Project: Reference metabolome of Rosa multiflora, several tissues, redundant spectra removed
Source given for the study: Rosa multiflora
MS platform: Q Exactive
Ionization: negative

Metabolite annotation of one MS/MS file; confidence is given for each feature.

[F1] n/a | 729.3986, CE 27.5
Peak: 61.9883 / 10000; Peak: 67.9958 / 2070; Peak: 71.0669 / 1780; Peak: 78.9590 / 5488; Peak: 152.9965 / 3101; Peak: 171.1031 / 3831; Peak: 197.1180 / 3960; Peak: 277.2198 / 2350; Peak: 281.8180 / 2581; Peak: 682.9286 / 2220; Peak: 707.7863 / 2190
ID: No annotation.

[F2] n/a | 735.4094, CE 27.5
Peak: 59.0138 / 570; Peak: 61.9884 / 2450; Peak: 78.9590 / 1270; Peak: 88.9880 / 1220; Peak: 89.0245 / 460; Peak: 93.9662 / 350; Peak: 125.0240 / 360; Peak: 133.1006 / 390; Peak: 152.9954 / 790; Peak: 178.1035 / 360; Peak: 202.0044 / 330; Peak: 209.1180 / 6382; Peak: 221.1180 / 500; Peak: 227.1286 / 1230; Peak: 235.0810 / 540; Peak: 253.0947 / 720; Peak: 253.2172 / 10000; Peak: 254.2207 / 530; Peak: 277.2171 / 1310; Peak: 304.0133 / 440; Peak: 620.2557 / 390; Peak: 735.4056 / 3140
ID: Not annotated.

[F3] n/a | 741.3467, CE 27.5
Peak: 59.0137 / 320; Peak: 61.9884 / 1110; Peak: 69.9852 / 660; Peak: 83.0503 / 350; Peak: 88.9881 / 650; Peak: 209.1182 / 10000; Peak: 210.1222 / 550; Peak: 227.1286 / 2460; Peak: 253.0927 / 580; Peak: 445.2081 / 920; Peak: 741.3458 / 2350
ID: Unassigned.

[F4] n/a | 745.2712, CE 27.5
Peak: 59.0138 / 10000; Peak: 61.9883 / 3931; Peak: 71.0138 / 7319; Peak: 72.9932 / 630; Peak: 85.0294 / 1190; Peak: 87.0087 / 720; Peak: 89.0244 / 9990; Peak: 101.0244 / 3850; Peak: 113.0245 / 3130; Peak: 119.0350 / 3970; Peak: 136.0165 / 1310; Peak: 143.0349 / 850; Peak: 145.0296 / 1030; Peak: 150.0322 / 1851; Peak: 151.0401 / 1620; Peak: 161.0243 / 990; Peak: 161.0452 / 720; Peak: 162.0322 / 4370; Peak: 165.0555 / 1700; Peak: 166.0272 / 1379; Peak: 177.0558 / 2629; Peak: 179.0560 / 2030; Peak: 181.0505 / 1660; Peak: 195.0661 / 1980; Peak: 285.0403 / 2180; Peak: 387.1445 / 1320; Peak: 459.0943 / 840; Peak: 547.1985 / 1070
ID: Ion formula C37H45O16-; adduct and structure open.
Fragment ions: m/z 547.1985 C31H31O9- | m/z 459.0943 C22H19O11- | m/z 387.1445 C21H23O7- | m/z 285.0403 C15H9O6- | m/z 195.0661 C10H11O4- | m/z 181.0505 C9H9O4- | m/z 179.0560 C6H11O6- | m/z 177.0558 C10H9O3- | m/z 166.0272 C8H6O4-• | m/z 165.0555 C9H9O3- | m/z 162.0322 C9H6O3-• | m/z 161.0452 C6H9O5- | m/z 161.0243 C9H5O3- | m/z 151.0401 C8H7O3- | m/z 150.0322 C8H6O3-• | m/z 145.0296 C9H5O2- | m/z 143.0349 C6H7O4- | m/z 136.0165 C7H4O3-• | m/z 119.0350 C4H7O4- | m/z 113.0245 C5H5O3- | m/z 101.0244 C4H5O3- | m/z 89.0244 C3H5O3- | m/z 87.0087 C3H3O3- | m/z 85.0294 C4H5O2- | m/z 72.9932 C2HO3- | m/z 71.0138 C3H3O2- | m/z 59.0138 C2H3O2-
